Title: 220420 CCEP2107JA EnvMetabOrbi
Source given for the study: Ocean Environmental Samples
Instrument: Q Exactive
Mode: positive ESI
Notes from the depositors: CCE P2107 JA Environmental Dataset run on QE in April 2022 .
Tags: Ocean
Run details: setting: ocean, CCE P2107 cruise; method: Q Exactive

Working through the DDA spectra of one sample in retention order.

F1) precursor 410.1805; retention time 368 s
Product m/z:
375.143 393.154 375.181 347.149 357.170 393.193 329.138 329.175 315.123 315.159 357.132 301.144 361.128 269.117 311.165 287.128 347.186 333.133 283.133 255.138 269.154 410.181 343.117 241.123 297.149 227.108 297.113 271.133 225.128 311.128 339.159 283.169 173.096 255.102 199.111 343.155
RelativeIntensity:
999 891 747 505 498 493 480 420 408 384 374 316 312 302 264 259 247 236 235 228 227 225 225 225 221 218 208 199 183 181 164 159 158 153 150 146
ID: Likely formula C20H24O8 ([M+NH4]+, ion C20H28NO8+).
Assigned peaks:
410.181 C20H28NO8+ (precursor)
393.154 C20H25O8+ loss of NH3
375.143 C20H23O7+ loss of H2O + NH3
361.128 C19H21O7+ loss of CH7NO
347.149 C19H23O6+ loss of CH5NO2
343.117 C19H19O6+ loss of CH9NO2
333.133 C18H21O6+ loss of C2H7NO2
329.138 C19H21O5+ loss of CH7NO3
315.159 C19H23O4+ loss of CH5NO4
315.123 C18H19O5+ loss of C2H9NO3
311.128 C19H19O4+ loss of CH9NO4
301.144 C18H21O4+ loss of C2H7NO4
297.149 C19H21O3+ loss of CH7NO5
297.113 C18H17O4+ loss of C2H11NO4
287.128 C17H19O4+ loss of C3H9NO4
283.169 C19H23O2+ loss of CH5NO6
283.133 C18H19O3+ loss of C2H9NO5
271.133 C17H19O3+ loss of C3H9NO5
269.154 C18H21O2+ loss of C2H7NO6
269.117 C17H17O3+ loss of C3H11NO5
255.138 C17H19O2+ loss of C3H9NO6
241.123 C16H17O2+ loss of C4H11NO6
227.108 C15H15O2+ loss of C5H13NO6
225.128 C16H17O+ loss of C4H11NO7
199.111 C14H15O+
173.096 C12H13O+

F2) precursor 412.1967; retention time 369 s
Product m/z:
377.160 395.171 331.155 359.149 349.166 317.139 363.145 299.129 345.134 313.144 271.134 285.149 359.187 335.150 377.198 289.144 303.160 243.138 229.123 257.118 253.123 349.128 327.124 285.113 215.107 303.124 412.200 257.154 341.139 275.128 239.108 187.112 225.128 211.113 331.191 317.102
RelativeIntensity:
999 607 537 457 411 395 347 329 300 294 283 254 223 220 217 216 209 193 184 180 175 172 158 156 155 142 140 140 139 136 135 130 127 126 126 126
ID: Likely formula C20H26O8 ([M+NH4]+, ion C20H30NO8+).
Assigned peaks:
412.200 C20H30NO8+ (precursor)
395.171 C20H27O8+ loss of NH3
377.160 C20H25O7+ loss of H2O + NH3
363.145 C19H23O7+ loss of CH7NO
359.149 C20H23O6+ loss of 2 H2O + NH3
349.166 C19H25O6+ loss of CH5NO2
349.128 C18H21O7+ loss of C2H9NO
345.134 C19H21O6+ loss of CH9NO2
341.139 C20H21O5+ loss of H9NO3
335.150 C18H23O6+ loss of C2H7NO2
331.155 C19H23O5+ loss of CH7NO3
327.124 C19H19O5+ loss of CH11NO3
317.139 C18H21O5+ loss of C2H9NO3
317.102 C17H17O6+ loss of C3H13NO2
313.144 C19H21O4+ loss of CH9NO4
303.160 C18H23O4+ loss of C2H7NO4
303.124 C17H19O5+ loss of C3H11NO3
299.129 C18H19O4+ loss of C2H11NO4
289.144 C17H21O4+ loss of C3H9NO4
285.149 C18H21O3+ loss of C2H9NO5
285.113 C17H17O4+ loss of C3H13NO4
275.128 C16H19O4+ loss of C4H11NO4
271.134 C17H19O3+ loss of C3H11NO5
257.154 C17H21O2+ loss of C3H9NO6
253.123 C17H17O2+ loss of C3H13NO6
243.138 C16H19O2+ loss of C4H11NO6
229.123 C15H17O2+ loss of C5H13NO6
225.128 C16H17O+ loss of C4H13NO7
215.107 C14H15O2+ loss of C6H15NO6
211.113 C15H15O+
187.112 C13H15O+

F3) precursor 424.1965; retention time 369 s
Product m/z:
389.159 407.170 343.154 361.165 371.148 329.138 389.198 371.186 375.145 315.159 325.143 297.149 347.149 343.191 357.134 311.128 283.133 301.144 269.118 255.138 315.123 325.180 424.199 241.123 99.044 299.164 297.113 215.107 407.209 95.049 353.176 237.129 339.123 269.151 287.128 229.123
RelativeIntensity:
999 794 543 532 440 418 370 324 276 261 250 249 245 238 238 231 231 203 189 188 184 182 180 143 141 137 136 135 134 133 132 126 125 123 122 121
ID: Likely formula C21H26O8 ([M+NH4]+, ion C21H30NO8+).
Assigned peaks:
424.199 C21H30NO8+ (precursor)
407.170 C21H27O8+ loss of NH3
389.159 C21H25O7+ loss of H2O + NH3
375.145 C20H23O7+ loss of CH7NO
371.148 C21H23O6+ loss of 2 H2O + NH3
361.165 C20H25O6+ loss of CH5NO2
357.134 C20H21O6+ loss of CH9NO2
347.149 C19H23O6+ loss of C2H7NO2
343.154 C20H23O5+ loss of CH7NO3
339.123 C20H19O5+ loss of CH11NO3
329.138 C19H21O5+ loss of C2H9NO3
325.143 C20H21O4+ loss of CH9NO4
315.159 C19H23O4+ loss of C2H7NO4
315.123 C18H19O5+ loss of C3H11NO3
311.128 C19H19O4+ loss of C2H11NO4
301.144 C18H21O4+ loss of C3H9NO4
299.164 C19H23O3+ loss of C2H7NO5
297.149 C19H21O3+ loss of C2H9NO5
297.113 C18H17O4+ loss of C3H13NO4
287.128 C17H19O4+ loss of C4H11NO4
283.133 C18H19O3+ loss of C3H11NO5
255.138 C17H19O2+ loss of C4H11NO6
241.123 C16H17O2+ loss of C5H13NO6
229.123 C15H17O2+ loss of C6H13NO6
215.107 C14H15O2+
99.044 C5H7O2+
95.049 C6H7O+

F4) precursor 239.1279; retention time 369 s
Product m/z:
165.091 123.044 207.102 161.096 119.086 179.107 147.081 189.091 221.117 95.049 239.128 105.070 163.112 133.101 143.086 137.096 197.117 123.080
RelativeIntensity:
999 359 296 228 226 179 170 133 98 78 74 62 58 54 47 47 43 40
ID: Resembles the [M+H]+ spectrum of Methyl jasmonate (CCC=CCC1C(=O)CCC1CC(=O)OC, m/z 225.1485); the precursor differs by +O -H2. So [M+H]+ of C13H18O4. Suggests CH2 oxidized to a carbonyl. The scaffold is a hypothesis.
Assigned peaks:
239.128 C13H19O4+ (precursor)
221.117 C13H17O3+ loss of H2O
207.102 C12H15O3+ loss of CH4O
189.091 C12H13O2+ loss of CH6O2
179.107 C11H15O2+ loss of C2H4O2
165.091 C10H13O2+ loss of C3H6O2
163.112 C11H15O+ loss of C2H4O3
161.096 C11H13O+ loss of C2H6O3
147.081 C10H11O+ loss of C3H8O3
137.096 C9H13O+ loss of C4H6O3
123.080 C8H11O+ loss of C5H8O3
123.044 C7H7O2+ loss of C6H12O2
119.086 C9H11+ loss of C4H8O4
105.070 C8H9+ loss of C5H10O4
95.049 C6H7O+ loss of C7H12O3

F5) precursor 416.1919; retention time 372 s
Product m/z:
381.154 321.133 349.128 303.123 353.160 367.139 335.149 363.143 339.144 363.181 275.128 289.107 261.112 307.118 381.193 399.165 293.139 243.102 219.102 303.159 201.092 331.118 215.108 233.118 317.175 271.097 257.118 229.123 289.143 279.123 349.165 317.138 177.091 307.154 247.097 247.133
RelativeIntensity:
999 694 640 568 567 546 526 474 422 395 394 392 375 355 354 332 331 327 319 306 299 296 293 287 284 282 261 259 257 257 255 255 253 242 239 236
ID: Likely formula C19H26O9 ([M+NH4]+, ion C19H30NO9+).
Assigned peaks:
399.165 C19H27O9+ loss of NH3
381.154 C19H25O8+ loss of H2O + NH3
367.139 C18H23O8+ loss of CH7NO
363.143 C19H23O7+ loss of 2 H2O + NH3
353.160 C18H25O7+ loss of CH5NO2
349.128 C18H21O7+ loss of CH9NO2
339.144 C17H23O7+ loss of C2H7NO2
335.149 C18H23O6+ loss of CH7NO3
331.118 C18H19O6+ loss of CH11NO3
321.133 C17H21O6+ loss of C2H9NO3
317.138 C18H21O5+ loss of CH9NO4
307.154 C17H23O5+ loss of C2H7NO4
307.118 C16H19O6+ loss of C3H11NO3
303.159 C18H23O4+ loss of CH7NO5
303.123 C17H19O5+ loss of C2H11NO4
293.139 C16H21O5+ loss of C3H9NO4
289.143 C17H21O4+ loss of C2H9NO5
289.107 C16H17O5+ loss of C3H13NO4
279.123 C15H19O5+ loss of C4H11NO4
275.128 C16H19O4+ loss of C3H11NO5
271.097 C16H15O4+ loss of C3H15NO5
257.118 C16H17O3+ loss of C3H13NO6
247.133 C15H19O3+ loss of C4H11NO6
233.118 C14H17O3+ loss of C5H13NO6
219.102 C13H15O3+ loss of C6H15NO6
215.108 C14H15O2+
201.092 C13H13O2+
177.091 C11H13O2+

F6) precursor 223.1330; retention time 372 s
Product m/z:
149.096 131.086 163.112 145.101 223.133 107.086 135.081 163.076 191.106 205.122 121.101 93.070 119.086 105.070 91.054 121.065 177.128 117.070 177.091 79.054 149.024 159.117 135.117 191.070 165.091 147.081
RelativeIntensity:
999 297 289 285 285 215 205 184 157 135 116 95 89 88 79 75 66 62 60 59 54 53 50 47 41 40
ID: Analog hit: Methyl jasmonate | CCC=CCC1C(=O)CCC1CC(=O)OC | [M+H]+ | delta -2.0157 | -H2. Ion C13H19O3+, neutral C13H18O3. Treat the relationship as a lead only.
Assigned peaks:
223.133 C13H19O3+ (precursor)
205.122 C13H17O2+ loss of H2O
191.106 C12H15O2+ loss of CH4O
165.091 C10H13O2+ loss of C3H6O
163.112 C11H15O+ loss of C2H4O2
163.076 C10H11O2+ loss of C3H8O
159.117 C12H15+ loss of CH2O2 + H2O
149.096 C10H13O+ loss of C3H6O2
147.081 C10H11O+ loss of C3H8O2
131.086 C10H11+ loss of C3H8O3
121.101 C9H13+ loss of C4H6O3
121.065 C8H9O+ loss of C5H10O2
119.086 C9H11+ loss of C4H8O3
117.070 C9H9+ loss of C4H10O3
107.086 C8H11+ loss of C5H8O3
105.070 C8H9+ loss of C5H10O3
93.070 C7H9+ loss of C6H10O3
91.054 C7H7+ loss of C6H12O3
79.054 C6H7+ loss of C7H12O3

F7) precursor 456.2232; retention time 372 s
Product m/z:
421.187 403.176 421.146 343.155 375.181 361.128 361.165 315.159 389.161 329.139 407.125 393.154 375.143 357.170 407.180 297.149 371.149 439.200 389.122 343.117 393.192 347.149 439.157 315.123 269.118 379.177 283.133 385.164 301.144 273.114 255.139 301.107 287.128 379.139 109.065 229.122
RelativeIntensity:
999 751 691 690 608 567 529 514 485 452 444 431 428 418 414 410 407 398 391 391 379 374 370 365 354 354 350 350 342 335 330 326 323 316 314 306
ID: Likely formula C22H30O9 ([M+NH4]+, ion C22H34NO9+).
Assigned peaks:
421.187 C22H29O8+ loss of H2O + NH3
403.176 C22H27O7+ loss of 2 H2O + NH3
393.154 C20H25O8+ loss of C2H9NO
389.161 C21H25O7+ loss of CH9NO2
379.139 C19H23O8+ loss of C3H11NO
375.181 C21H27O6+ loss of CH7NO3
371.149 C21H23O6+ loss of CH11NO3
361.165 C20H25O6+ loss of C2H9NO3
361.128 C19H21O7+ loss of C3H13NO2
357.170 C21H25O5+ loss of CH9NO4
347.149 C19H23O6+ loss of C3H11NO3
343.155 C20H23O5+ loss of C2H11NO4
343.117 C19H19O6+ loss of C3H15NO3
329.139 C19H21O5+ loss of C3H13NO4
315.159 C19H23O4+ loss of C3H11NO5
297.149 C19H21O3+ loss of C3H13NO6
229.122 C15H17O2+
109.065 C7H9O+

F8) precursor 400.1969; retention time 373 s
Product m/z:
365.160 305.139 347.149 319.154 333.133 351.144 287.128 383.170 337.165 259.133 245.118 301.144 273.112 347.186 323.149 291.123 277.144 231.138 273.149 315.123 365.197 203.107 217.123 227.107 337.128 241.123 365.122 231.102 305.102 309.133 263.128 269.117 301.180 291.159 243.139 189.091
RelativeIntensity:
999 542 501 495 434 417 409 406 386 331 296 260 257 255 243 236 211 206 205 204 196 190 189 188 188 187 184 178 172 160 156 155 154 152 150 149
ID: Likely formula C19H26O8 ([M+NH4]+, ion C19H30NO8+).
Assigned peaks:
383.170 C19H27O8+ loss of NH3
365.160 C19H25O7+ loss of H2O + NH3
351.144 C18H23O7+ loss of CH7NO
347.149 C19H23O6+ loss of 2 H2O + NH3
337.165 C18H25O6+ loss of CH5NO2
337.128 C17H21O7+ loss of C2H9NO
333.133 C18H21O6+ loss of CH9NO2
323.149 C17H23O6+ loss of C2H7NO2
319.154 C18H23O5+ loss of CH7NO3
315.123 C18H19O5+ loss of CH11NO3
309.133 C16H21O6+ loss of C3H9NO2
305.139 C17H21O5+ loss of C2H9NO3
305.102 C16H17O6+ loss of C3H13NO2
301.144 C18H21O4+ loss of CH9NO4
291.159 C17H23O4+ loss of C2H7NO4
291.123 C16H19O5+ loss of C3H11NO3
287.128 C17H19O4+ loss of C2H11NO4
277.144 C16H21O4+ loss of C3H9NO4
273.149 C17H21O3+ loss of C2H9NO5
273.112 C16H17O4+ loss of C3H13NO4
269.117 C17H17O3+ loss of C2H13NO5
263.128 C15H19O4+ loss of C4H11NO4
259.133 C16H19O3+ loss of C3H11NO5
243.139 C16H19O2+ loss of C3H11NO6
241.123 C16H17O2+ loss of C3H13NO6
231.138 C15H19O2+ loss of C4H11NO6
217.123 C14H17O2+ loss of C5H13NO6
203.107 C13H15O2+ loss of C6H15NO6
189.091 C12H13O2+

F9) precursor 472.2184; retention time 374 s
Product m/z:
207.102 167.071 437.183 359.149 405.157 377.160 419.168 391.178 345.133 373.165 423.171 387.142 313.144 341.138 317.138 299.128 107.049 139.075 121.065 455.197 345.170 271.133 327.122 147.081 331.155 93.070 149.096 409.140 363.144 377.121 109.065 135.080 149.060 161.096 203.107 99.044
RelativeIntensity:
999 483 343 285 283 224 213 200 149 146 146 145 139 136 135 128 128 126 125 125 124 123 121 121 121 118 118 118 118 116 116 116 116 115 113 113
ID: Likely formula C22H30O10 ([M+NH4]+, ion C22H34NO10+).
Assigned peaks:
377.160 C20H25O7+ loss of C2H9NO3
373.165 C21H25O6+ loss of CH9NO4
363.144 C19H23O7+ loss of C3H11NO3
359.149 C20H23O6+ loss of C2H11NO4
345.170 C20H25O5+ loss of C2H9NO5
345.133 C19H21O6+ loss of C3H13NO4
341.138 C20H21O5+ loss of C2H13NO5
331.155 C19H23O5+ loss of C3H11NO5
327.122 C19H19O5+ loss of C3H15NO5
313.144 C19H21O4+ loss of C3H13NO6
207.102 C12H15O3+
203.107 C13H15O2+
167.071 C9H11O3+
161.096 C11H13O+
149.096 C10H13O+
149.060 C9H9O2+
147.081 C10H11O+
139.075 C8H11O2+
135.080 C9H11O+
121.065 C8H9O+
109.065 C7H9O+
107.049 C7H7O+
99.044 C5H7O2+
93.070 C7H9+

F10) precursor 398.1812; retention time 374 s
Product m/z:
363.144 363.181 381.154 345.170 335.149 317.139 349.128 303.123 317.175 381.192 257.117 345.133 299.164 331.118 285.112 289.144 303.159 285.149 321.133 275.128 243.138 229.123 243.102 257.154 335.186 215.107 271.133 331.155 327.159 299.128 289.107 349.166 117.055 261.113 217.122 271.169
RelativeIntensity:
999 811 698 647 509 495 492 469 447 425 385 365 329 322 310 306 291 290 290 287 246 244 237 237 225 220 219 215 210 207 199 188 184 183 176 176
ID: Likely formula C19H24O8 ([M+NH4]+, ion C19H28NO8+).
Assigned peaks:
381.154 C19H25O8+ loss of NH3
363.144 C19H23O7+ loss of H2O + NH3
349.128 C18H21O7+ loss of CH7NO
345.133 C19H21O6+ loss of 2 H2O + NH3
335.149 C18H23O6+ loss of CH5NO2
331.118 C18H19O6+ loss of CH9NO2
321.133 C17H21O6+ loss of C2H7NO2
317.139 C18H21O5+ loss of CH7NO3
303.159 C18H23O4+ loss of CH5NO4
303.123 C17H19O5+ loss of C2H9NO3
299.128 C18H19O4+ loss of CH9NO4
289.144 C17H21O4+ loss of C2H7NO4
289.107 C16H17O5+ loss of C3H11NO3
285.149 C18H21O3+ loss of CH7NO5
285.112 C17H17O4+ loss of C2H11NO4
275.128 C16H19O4+ loss of C3H9NO4
271.169 C18H23O2+ loss of CH5NO6
271.133 C17H19O3+ loss of C2H9NO5
261.113 C15H17O4+ loss of C4H11NO4
257.154 C17H21O2+ loss of C2H7NO6
257.117 C16H17O3+ loss of C3H11NO5
243.138 C16H19O2+ loss of C3H9NO6
229.123 C15H17O2+ loss of C4H11NO6
217.122 C14H17O2+ loss of C5H11NO6
215.107 C14H15O2+ loss of C5H13NO6
117.055 C5H9O3+

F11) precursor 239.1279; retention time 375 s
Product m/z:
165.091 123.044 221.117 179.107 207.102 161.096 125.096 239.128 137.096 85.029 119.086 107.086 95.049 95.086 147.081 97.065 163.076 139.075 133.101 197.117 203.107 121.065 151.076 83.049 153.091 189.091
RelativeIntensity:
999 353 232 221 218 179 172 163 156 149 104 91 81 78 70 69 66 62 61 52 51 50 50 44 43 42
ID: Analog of Methyl jasmonate (CCC=CCC1C(=O)CCC1CC(=O)OC); mass difference +13.9793, +O -H2. Likely C13H18O4, observed as [M+H]+. The scaffold is a hypothesis.
Assigned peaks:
239.128 C13H19O4+ (precursor)
221.117 C13H17O3+ loss of H2O
207.102 C12H15O3+ loss of CH4O
203.107 C13H15O2+ loss of 2 H2O
189.091 C12H13O2+ loss of CH6O2
179.107 C11H15O2+ loss of C2H4O2
165.091 C10H13O2+ loss of C3H6O2
163.076 C10H11O2+ loss of C3H8O2
161.096 C11H13O+ loss of C2H6O3
151.076 C9H11O2+ loss of C4H8O2
147.081 C10H11O+ loss of C3H8O3
137.096 C9H13O+ loss of C4H6O3
123.044 C7H7O2+ loss of C6H12O2
121.065 C8H9O+ loss of C5H10O3
119.086 C9H11+ loss of C4H8O4
107.086 C8H11+ loss of C5H8O4
97.065 C6H9O+ loss of C7H10O3
95.086 C7H11+ loss of C6H8O4
95.049 C6H7O+ loss of C7H12O3
83.049 C5H7O+ loss of C8H12O3

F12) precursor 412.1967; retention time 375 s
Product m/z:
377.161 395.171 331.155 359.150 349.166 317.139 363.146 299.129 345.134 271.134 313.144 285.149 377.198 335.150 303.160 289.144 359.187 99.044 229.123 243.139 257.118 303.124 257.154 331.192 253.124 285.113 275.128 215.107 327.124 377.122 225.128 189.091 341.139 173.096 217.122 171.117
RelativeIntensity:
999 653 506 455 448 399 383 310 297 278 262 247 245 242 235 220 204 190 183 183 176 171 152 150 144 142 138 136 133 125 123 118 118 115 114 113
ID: Likely formula C20H26O8 ([M+NH4]+, ion C20H30NO8+).
Assigned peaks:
395.171 C20H27O8+ loss of NH3
377.161 C20H25O7+ loss of H2O + NH3
359.150 C20H23O6+ loss of 2 H2O + NH3
349.166 C19H25O6+ loss of CH5NO2
345.134 C19H21O6+ loss of CH9NO2
341.139 C20H21O5+ loss of H9NO3
331.155 C19H23O5+ loss of CH7NO3
327.124 C19H19O5+ loss of CH11NO3
317.139 C18H21O5+ loss of C2H9NO3
313.144 C19H21O4+ loss of CH9NO4
303.160 C18H23O4+ loss of C2H7NO4
303.124 C17H19O5+ loss of C3H11NO3
299.129 C18H19O4+ loss of C2H11NO4
289.144 C17H21O4+ loss of C3H9NO4
285.149 C18H21O3+ loss of C2H9NO5
285.113 C17H17O4+ loss of C3H13NO4
275.128 C16H19O4+ loss of C4H11NO4
271.134 C17H19O3+ loss of C3H11NO5
257.154 C17H21O2+ loss of C3H9NO6
243.139 C16H19O2+ loss of C4H11NO6
229.123 C15H17O2+ loss of C5H13NO6
225.128 C16H17O+ loss of C4H13NO7
217.122 C14H17O2+ loss of C6H13NO6
215.107 C14H15O2+ loss of C6H15NO6
189.091 C12H13O2+
173.096 C12H13O+
171.117 C13H15+
99.044 C5H7O2+
